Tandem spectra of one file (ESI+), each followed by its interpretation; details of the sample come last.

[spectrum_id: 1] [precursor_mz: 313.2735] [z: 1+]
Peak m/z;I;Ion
101.060;4;C5H9O2+
107.086;2;C8H11+
109.065;5;C7H9O+
109.101;15;C8H13+
111.080;3;C7H11O+
113.060;5;C6H9O2+
121.101;4;C9H13+ loss of C10H24O3
123.042;3;
123.080;10;C8H11O+ loss of C11H26O2
123.117;8;C9H15+ loss of C10H22O3
125.096;3;C8H13O+ loss of C11H24O2
135.117;3;C10H15+ loss of C9H22O3
137.096;2;C9H13O+ loss of C10H24O2
137.132;3;C10H17+ loss of C9H20O3
139.111;2;C9H15O+ loss of C10H22O2
149.132;3;C11H17+ loss of C8H20O3
151.112;2;C10H15O+ loss of C9H22O2
155.106;2;C9H15O2+ loss of C10H22O
169.086;4;
181.084;8;
183.063;3;
239.237;3;C16H31O+ loss of C3H6O2
255.121;3;
257.247;3;C16H33O2+ loss of C3H4O
277.216;4;
279.232;11;C18H31O2+ loss of CH6O
295.227;3;
313.274;100;precursor
//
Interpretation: Ion formula C19H37O3+; adduct and structure open. (p = 0.92). Observed at 440 s.

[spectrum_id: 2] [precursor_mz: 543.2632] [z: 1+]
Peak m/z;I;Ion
152.032;12;C5H7NNaO3+
154.084;12;C6H13NNaO2+
265.116;7;C11H18N2NaO4+
283.126;100;
284.130;6;
//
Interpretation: Ion formula C22H40N4NaO10+; adduct and structure open. (p = 0.99). Observed at 73 s.

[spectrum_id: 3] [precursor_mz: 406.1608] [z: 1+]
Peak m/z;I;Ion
100.076;100;C5H10NO+
142.086;30;C7H12NO2+
219.076;36;C11H11N2O3+ loss of C8H13NO4
220.060;41;C11H10NO4+ loss of C8H14N2O3
346.140;30;C17H20N3O5+ loss of C2H4O2
364.150;16;C17H22N3O6+ loss of C2H2O
406.161;6;precursor
//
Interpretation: C19H24N3O7+; most likely C19H23N3O7 as [M+H]+. No structure assigned. (p = 0.96). Observed at 280 s.
Structure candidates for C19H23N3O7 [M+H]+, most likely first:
CC(=O)N(O)CCCCC(NC(=O)c1nc(-c2ccccc2O)oc1C)C(=O)O (in silico) (0.15)
COC(=O)C(CCCCN(O)C=O)NC(=O)c1nc(-c2ccccc2O)oc1C (0.07)
COc1cc(C(=O)NC(CCCCN(O)C(C)=O)C(=O)O)nc2c(O)cccc12 (in silico) (0.04)
something else (0.74)

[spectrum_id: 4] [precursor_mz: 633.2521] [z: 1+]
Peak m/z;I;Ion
205.118;11;C8H17N2O4+
251.103;5;
293.124;13;
311.135;12;
361.219;14;C14H29N6O5+
429.141;6;
447.151;8;C20H23N4O8+ loss of C8H14N2O3
497.235;100;
498.239;17;
633.251;40;precursor
//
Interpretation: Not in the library, but it fragments like Mirubactin (N=C(N)NCCCC(NC(=O)c1cccc(O)c1O)C(=O)NC(CCCN(C=O)OC(=O)c1cccc(O)c1O)C(=O)O) offset by +28.0313 = +C2H4. Formula C28H36N6O11, [M+H]+. Observed at 188 s.

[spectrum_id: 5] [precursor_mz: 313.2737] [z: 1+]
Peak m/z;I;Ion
101.060;6;C5H9O2+
109.065;10;C7H9O+
109.101;32;C8H13+
113.060;7;C6H9O2+
119.086;6;C9H11+ loss of C10H26O3
121.101;8;C9H13+ loss of C10H24O3
123.042;6;
123.080;17;C8H11O+ loss of C11H26O2
123.117;16;C9H15+ loss of C10H22O3
125.096;7;C8H13O+ loss of C11H24O2
135.117;7;C10H15+ loss of C9H22O3
137.096;10;C9H13O+ loss of C10H24O2
139.112;7;C9H15O+ loss of C10H22O2
141.091;7;C8H13O2+ loss of C11H24O
149.133;14;C11H17+ loss of C8H20O3
169.086;12;
181.083;13;
183.063;10;
195.100;5;
233.226;8;C17H29+ loss of C2H8O3
255.122;7;
257.248;6;C16H33O2+ loss of C3H4O
261.222;7;C18H29O+ loss of CH8O2
277.216;6;
279.232;45;C18H31O2+ loss of CH6O
295.226;8;
297.242;8;C18H33O3+ loss of CH4
313.274;100;precursor
//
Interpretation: Ion formula C19H37O3+; adduct and structure open. (p = 0.92). Observed at 435 s.

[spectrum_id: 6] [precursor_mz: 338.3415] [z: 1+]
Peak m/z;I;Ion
100.076;12;
107.085;13;
109.101;26;C8H13+
111.081;13;
111.117;26;C8H15+
114.091;18;C6H12NO+
121.101;19;C9H13+
123.117;18;C9H15+
125.096;8;
125.133;13;C9H17+
128.107;16;C7H14NO+
135.117;36;C10H15+
139.112;9;C9H15O+ loss of C13H29N
142.122;8;C8H16NO+ loss of C14H28
149.133;32;C11H17+ loss of C11H27NO
153.127;8;C10H17O+ loss of C12H27N
156.138;8;C9H18NO+ loss of C13H26
163.148;14;C12H19+ loss of C10H25NO
167.143;6;C11H19O+ loss of C11H25N
177.164;10;C13H21+ loss of C9H23NO
184.170;7;C11H22NO+ loss of C11H22
191.180;8;
198.185;7;C12H24NO+ loss of C10H20
247.242;7;
303.305;58;C22H39+ loss of H2O + NH3
321.315;58;C22H41O+ loss of NH3
322.318;6;
338.342;100;precursor
//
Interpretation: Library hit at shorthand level: FA 22:1 amide | C22H43NO | [M+H]+. Observed at 536 s.

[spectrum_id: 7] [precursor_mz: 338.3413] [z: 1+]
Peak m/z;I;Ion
100.076;13;
107.086;13;
109.101;34;C8H13+
111.080;18;
111.117;32;C8H15+
114.091;22;C6H12NO+
121.101;25;C9H13+
123.080;8;
123.117;22;C9H15+
125.096;18;
125.133;11;C9H17+
128.107;15;C7H14NO+
135.117;52;C10H15+
139.112;11;C9H15O+ loss of C13H29N
142.123;10;C8H16NO+ loss of C14H28
149.133;36;C11H17+ loss of C11H27NO
156.138;8;C9H18NO+ loss of C13H26
163.148;21;C12H19+ loss of C10H25NO
177.164;16;C13H21+ loss of C9H23NO
181.159;8;C12H21O+ loss of C10H23N
191.180;8;
209.079;23;
254.248;9;C16H32NO+ loss of C6H12
298.310;15;
303.305;62;C22H39+ loss of H2O + NH3
304.308;8;
321.315;62;C22H41O+ loss of NH3
338.342;100;precursor
//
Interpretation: [M+H]+ of C22H43NO. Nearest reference: FA 22:1 amide; the fit is partial. The chain is known only by its carbons and double bonds. Observed at 510 s.

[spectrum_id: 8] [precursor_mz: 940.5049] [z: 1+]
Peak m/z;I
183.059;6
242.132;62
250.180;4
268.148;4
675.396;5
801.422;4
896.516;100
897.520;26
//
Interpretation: Unknown. Observed at 214 s.

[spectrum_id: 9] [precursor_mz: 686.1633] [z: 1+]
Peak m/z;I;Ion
346.035;5;
347.043;7;C15H12N2O6P+
394.046;5;C9H16NO16+
414.131;4;C18H25NO8P+
482.052;7;
508.125;12;
532.136;5;
533.119;18;
534.122;4;
550.147;100;
551.150;16;
//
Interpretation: The ion is best explained as C20H37N3O21P+. Observed at 177 s.

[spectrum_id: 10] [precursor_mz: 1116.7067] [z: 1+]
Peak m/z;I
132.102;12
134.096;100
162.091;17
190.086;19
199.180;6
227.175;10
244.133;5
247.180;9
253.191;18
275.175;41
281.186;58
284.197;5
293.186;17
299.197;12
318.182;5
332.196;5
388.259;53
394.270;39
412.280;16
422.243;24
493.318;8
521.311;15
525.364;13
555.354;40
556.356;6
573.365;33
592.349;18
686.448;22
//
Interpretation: No annotation. Observed at 477 s.

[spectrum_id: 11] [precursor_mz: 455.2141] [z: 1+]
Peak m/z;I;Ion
100.076;13;C5H10NO+
115.087;100;C5H11N2O+
159.113;9;C7H15N2O2+
205.118;48;C8H17N2O4+
233.092;5;C12H13N2O3+
251.103;74;C12H15N2O4+
252.106;5;
438.187;5;C20H28N3O8+ loss of NH3
455.214;8;precursor
//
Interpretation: C20H31N4O8+; most likely C20H30N4O8 as [M+H]+. No structure assigned. (p = 0.97). Observed at 121 s.
Structure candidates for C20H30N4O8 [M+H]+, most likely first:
CC(=O)N(O)CCCCC(NC(=O)C(CCCN)NC(=O)c1cccc(O)c1O)C(=O)O (in silico) (0.19)
something else (0.81)

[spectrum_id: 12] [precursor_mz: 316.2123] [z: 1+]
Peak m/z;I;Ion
102.091;100;C5H12NO+
123.117;20;C9H15+ loss of C7H15NO5
184.169;4;C11H22NO+ loss of C5H8O4
316.212;96;precursor
//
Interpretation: C16H30NO5+; most likely C16H29NO5 as [M+H]+. No structure assigned. Likely class: Fatty Acyls. (p = 0.90). Observed at 112 s.
Structure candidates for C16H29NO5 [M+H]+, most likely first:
COC(=O)CCC(=O)OCCN1C(C)(C)CC(O)CC1(C)C (0.11)
CC1(C)CC(OC(=O)CCCC(=O)O)CC(C)(C)N1CCO (in silico) (0.03)
COC(=O)CCC(=O)OC1CC(C)(C)N(CCO)C(C)(C)C1 (in silico) (0.03)
something else (0.83)

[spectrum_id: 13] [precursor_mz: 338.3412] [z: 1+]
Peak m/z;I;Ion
100.076;13;
107.085;10;
109.101;28;C8H13+
111.080;15;
111.117;31;C8H15+
114.091;21;C6H12NO+
121.101;36;C9H13+
123.117;21;C9H15+
125.096;17;
128.107;20;C7H14NO+
135.117;37;C10H15+
137.057;10;
139.112;16;C9H15O+ loss of C13H29N
142.123;9;C8H16NO+ loss of C14H28
149.133;27;C11H17+ loss of C11H27NO
163.148;25;C12H19+ loss of C10H25NO
167.143;10;C11H19O+ loss of C11H25N
177.164;14;C13H21+ loss of C9H23NO
209.079;30;
219.211;10;
240.232;10;C15H30NO+ loss of C7H14
297.131;11;
298.310;14;
303.305;74;C22H39+ loss of H2O + NH3
304.308;12;
321.315;53;C22H41O+ loss of NH3
322.318;11;
338.342;100;precursor
//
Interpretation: C22H43NO, [M+H]+: FA 22:1 amide or an isomer (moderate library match). Observed at 515 s.

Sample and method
Species: Streptomyces sp.
Mass spectrometer: Q Exactive
Preparation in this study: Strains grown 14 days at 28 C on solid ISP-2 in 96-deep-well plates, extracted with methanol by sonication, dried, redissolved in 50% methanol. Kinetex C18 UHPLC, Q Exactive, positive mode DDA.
Time: 14 days
Medium: ISP-2 agar
Extract: methanol
Method: C18 reversed phase, positive mode DDA, Q Exactive
Material: culture extract
Data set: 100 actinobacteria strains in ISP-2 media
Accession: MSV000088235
